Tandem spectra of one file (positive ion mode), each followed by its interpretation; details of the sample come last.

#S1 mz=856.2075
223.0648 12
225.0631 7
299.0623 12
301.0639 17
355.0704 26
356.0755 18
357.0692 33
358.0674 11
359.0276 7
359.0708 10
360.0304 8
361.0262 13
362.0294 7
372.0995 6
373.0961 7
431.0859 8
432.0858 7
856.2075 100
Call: Unknown. It comes off at 10.5 min.

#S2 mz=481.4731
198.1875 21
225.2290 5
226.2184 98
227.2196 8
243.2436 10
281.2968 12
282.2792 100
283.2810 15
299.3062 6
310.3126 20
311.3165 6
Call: C30H61N2O2+; most likely C30H60N2O2 as [M+H]+. No structure assigned. Confidence 0.97. It comes off at 10.1 min.
Chance of each structure for C30H60N2O2 [M+H]+: CCCCCCCCCCCCCCCC(=O)NCCNC(=O)CCCCCCCCCCC (in silico) 18%; not listed 82%
Peak assignments: 226.2184 C14H28NO+; 243.2436 C14H31N2O+; 281.2968 C18H37N2+; 282.2792 C18H36NO+ (loss of C12H25NO); 299.3062 C18H39N2O+ (loss of C12H22O); 310.3126 C20H40NO+ (loss of C10H21NO)

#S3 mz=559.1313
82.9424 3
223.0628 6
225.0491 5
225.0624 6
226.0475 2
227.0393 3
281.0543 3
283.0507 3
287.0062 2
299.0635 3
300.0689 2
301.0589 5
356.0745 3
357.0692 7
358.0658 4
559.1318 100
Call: Unassigned. It comes off at 8.5 min.

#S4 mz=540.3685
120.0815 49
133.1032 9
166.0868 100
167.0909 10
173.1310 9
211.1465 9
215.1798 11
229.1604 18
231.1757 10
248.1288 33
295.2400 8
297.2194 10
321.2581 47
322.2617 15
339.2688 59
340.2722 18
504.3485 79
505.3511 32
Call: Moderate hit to Phe-DCA, CC(CCC(=O)NC(Cc1ccccc1)C(=O)O)C1CCC2C3CCC4CC(O)CCC4(C)C3CC(O)C12C; C33H49NO5 as [M+H]+. The formula is firmer than the structure. Ambiguous: Phenylalanine conjugated chenodeoxycholic acid (CC(CCC(=O)NC(Cc1ccccc1)C(=O)O)C1CCC2C3C(O)CC4CC(O)CCC4(C)C3CCC12C) fits too. It comes off at 6.4 min.
Peak assignments: 120.0815 C8H10N+; 166.0868 C9H12NO2+; 215.1798 C16H23+; 229.1604 C16H21O+; 231.1757 C16H23O+; 248.1288 C14H18NO3+; 321.2581 C24H33+; 339.2688 C24H35O+; 504.3485 C33H46NO3+ (loss of 2 H2O)

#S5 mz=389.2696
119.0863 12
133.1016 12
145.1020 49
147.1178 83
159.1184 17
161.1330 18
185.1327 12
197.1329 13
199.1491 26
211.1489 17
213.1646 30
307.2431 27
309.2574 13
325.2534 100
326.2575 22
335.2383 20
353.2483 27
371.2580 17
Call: Composition C24H37O4+; not identified further. Likely class: Steroids and steroid derivatives. Confidence 1.00. It comes off at 5.8 min.
Peak assignments: 119.0863 C9H11+; 133.1016 C10H13+; 145.1020 C11H13+; 147.1178 C11H15+; 159.1184 C12H15+; 161.1330 C12H17+; 185.1327 C14H17+; 197.1329 C15H17+ (loss of C9H20O4); 199.1491 C15H19+ (loss of C9H18O4); 211.1489 C16H19+ (loss of C8H18O4); 213.1646 C16H21+ (loss of C8H16O4); 307.2431 C23H31+ (loss of CH6O4); 309.2574 C23H33+ (loss of CH4O4); 325.2534 C23H33O+ (loss of CH2O2 + H2O); 335.2383 C24H31O+ (loss of 3 H2O); 353.2483 C24H33O2+ (loss of 2 H2O); 371.2580 C24H35O3+ (loss of H2O)

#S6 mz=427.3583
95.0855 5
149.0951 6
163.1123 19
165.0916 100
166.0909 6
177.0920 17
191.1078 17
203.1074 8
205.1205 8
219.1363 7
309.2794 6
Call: Composition C29H47O2+; not identified further. Likely class: Prenol lipids. Confidence 0.94. It comes off at 8.3 min.
Chance of each structure for C29H46O2 [M+H]+: CC(C)=CCCC(C)=CCCC(C)CCCC1(C)CCc2c(C)c(O)c(C)c(C)c2O1 48%; not listed 52%
Peak assignments: 95.0855 C7H11+; 163.1123 C11H15O+; 165.0916 C10H13O2+; 177.0920 C11H13O2+; 191.1078 C12H15O2+; 203.1074 C13H15O2+; 309.2794 C20H37O2+ (loss of C9H10)

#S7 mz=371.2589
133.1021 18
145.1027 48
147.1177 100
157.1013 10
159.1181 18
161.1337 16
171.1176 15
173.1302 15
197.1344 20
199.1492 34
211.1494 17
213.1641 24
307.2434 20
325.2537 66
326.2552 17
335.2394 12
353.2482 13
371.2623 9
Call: Composition C24H35O3+; not identified further. Likely class: Steroids and steroid derivatives. Confidence 1.00. It comes off at 5.8 min.
Peak assignments: 133.1021 C10H13+; 145.1027 C11H13+; 147.1177 C11H15+; 157.1013 C12H13+; 159.1181 C12H15+; 161.1337 C12H17+; 171.1176 C13H15+; 197.1344 C15H17+ (loss of C9H18O3); 199.1492 C15H19+ (loss of C9H16O3); 211.1494 C16H19+ (loss of C8H16O3); 213.1641 C16H21+ (loss of C8H14O3); 307.2434 C23H31+ (loss of CH2O2 + H2O); 325.2537 C23H33O+ (loss of CH2O2); 335.2394 C24H31O+ (loss of 2 H2O); 353.2482 C24H33O2+ (loss of H2O); 371.2623 precursor

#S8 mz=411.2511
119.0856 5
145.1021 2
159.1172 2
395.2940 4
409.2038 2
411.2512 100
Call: C24H36NaO4+; most likely C24H36O4 as [M+Na]+. No structure assigned. Likely class: Steroids and steroid derivatives. Confidence 0.92. It comes off at 5.9 min.
Chance of each structure for C24H36O4 [M+Na]+: 3,12-Diketocholanic acid, CC(CCC(=O)O)C1CCC2C3CCC4CC(=O)CCC4(C)C3CC(=O)C12C 36%; 7alpha-hydroxy-3-oxochol-4-en-24-oate, CC(CCC(=O)O)C1CCC2C3C(O)CC4=CC(=O)CCC4(C)C3CCC12C 29%; 3,6-Diketocholanic acid, CC(CCC(=O)O)C1CCC2C3CC(=O)C4CC(=O)CCC4(C)C3CCC12C 13%; CC(=O)CCC(=O)C1(O)CCC2C3CCC4CC(=O)CCC4(C)C3CCC21C 3%; not listed 19%
Peak assignments: 119.0856 C9H11+; 145.1021 C11H13+; 159.1172 C12H15+; 411.2512 precursor

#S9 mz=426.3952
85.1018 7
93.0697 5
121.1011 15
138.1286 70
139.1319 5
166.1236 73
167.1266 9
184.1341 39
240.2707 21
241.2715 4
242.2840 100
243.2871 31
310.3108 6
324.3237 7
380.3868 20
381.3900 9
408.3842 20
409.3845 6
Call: C26H52NO3+; most likely C26H51NO3 as [M+H]+. No structure assigned. Likely class: Fatty Acyls. Confidence 0.99. It comes off at 8.8 min.
Chance of each structure for C26H51NO3 [M+H]+: CCCCCCCCCCCCCCCCNC(=O)CCCCCCCCC(=O)O (in silico) 18%; not listed 82%
Peak assignments: 85.1018 C6H13+; 93.0697 C7H9+; 121.1011 C9H13+; 138.1286 C9H16N+; 166.1236 C10H16NO+; 184.1341 C10H18NO2+; 240.2707 C16H34N+ (loss of C10H18O3); 242.2840 C16H36N+ (loss of C10H16O3); 310.3108 C20H40NO+ (loss of C6H12O2); 408.3842 C26H50NO2+ (loss of H2O)

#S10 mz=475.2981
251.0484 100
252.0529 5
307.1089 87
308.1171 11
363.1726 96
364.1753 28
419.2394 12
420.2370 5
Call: C28H44O4P+; most likely C28H43O4P as [M+H]+. No structure assigned. Likely class: Organic phosphoric acids and derivatives. Confidence 0.90. It comes off at 8.5 min.
Chance of each structure for C28H43O4P [M+H]+: bis(2,4-ditert-butylphenyl) hydrogen phosphate, CC(C)(C)c1ccc(OP(=O)(O)Oc2ccc(C(C)(C)C)cc2C(C)(C)C)c(C(C)(C)C)c1 30%; bis(2,6-ditert-butylphenyl) hydrogen phosphate, CC(C)(C)c1cccc(C(C)(C)C)c1OP(=O)(O)Oc1c(C(C)(C)C)cccc1C(C)(C)C 7%; CC(C)(C)CC(C)(C)c1ccc(OP(=O)(O)Oc2ccc(C(C)(C)CC(C)(C)C)cc2)cc1 4%; bis(3,5-ditert-butylphenyl) hydrogen phosphate, CC(C)(C)c1cc(OP(=O)(O)Oc2cc(C(C)(C)C)cc(C(C)(C)C)c2)cc(C(C)(C)C)c1 3%; not listed 56%
Peak assignments: 251.0484 C12H12O4P+; 307.1089 C16H20O4P+ (loss of C12H24); 308.1171 C16H21O4P+•; 363.1726 C20H28O4P+ (loss of C8H16)

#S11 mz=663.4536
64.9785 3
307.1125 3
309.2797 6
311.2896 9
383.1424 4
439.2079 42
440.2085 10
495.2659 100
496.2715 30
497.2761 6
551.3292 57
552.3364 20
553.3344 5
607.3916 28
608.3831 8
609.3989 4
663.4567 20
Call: [M+H]+ of Tris(2,4-di-tert-butylphenyl)phosphate (C42H63O4P); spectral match. CC(C)(C)c1ccc(OP(=O)(Oc2ccc(C(C)(C)C)cc2C(C)(C)C)Oc2ccc(C(C)(C)C)cc2C(C)(C)C)c(C(C)(C)C)c1 Isomers are not excluded. Belongs to Organic phosphoric acids and derivatives. It comes off at 11.3 min.
Peak assignments: 383.1424 C22H24O4P+; 439.2079 C26H32O4P+; 495.2659 C30H40O4P+ (loss of C12H24); 551.3292 C34H48O4P+ (loss of C8H16); 552.3364 C34H49O4P+•; 607.3916 C38H56O4P+ (loss of C4H8); 663.4567 precursor

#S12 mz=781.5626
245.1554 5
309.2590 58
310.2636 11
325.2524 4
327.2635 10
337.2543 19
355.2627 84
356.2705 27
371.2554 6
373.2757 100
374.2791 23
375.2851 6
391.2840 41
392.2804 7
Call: Composition C48H77O8+; not identified further. Likely class: Steroids and steroid derivatives. Confidence 1.00. It comes off at 5.8 min.
Peak assignments: 245.1554 C16H21O2+; 309.2590 C23H33+; 325.2524 C23H33O+; 337.2543 C24H33O+; 355.2627 C24H35O2+; 356.2705 C24H36O2+•; 373.2757 C24H37O3+; 391.2840 C24H39O4+

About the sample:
Sample origin: Acinonyx jubatus
Instrument: maXis
Preparation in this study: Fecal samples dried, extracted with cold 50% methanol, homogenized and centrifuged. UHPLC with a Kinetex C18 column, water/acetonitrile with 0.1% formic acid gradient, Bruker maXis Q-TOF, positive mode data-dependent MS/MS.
Run details: treatment: diet transition phase 1; material: feces; extract: 50% methanol; method: C18 UHPLC, maXis Q-TOF, positive mode
Project: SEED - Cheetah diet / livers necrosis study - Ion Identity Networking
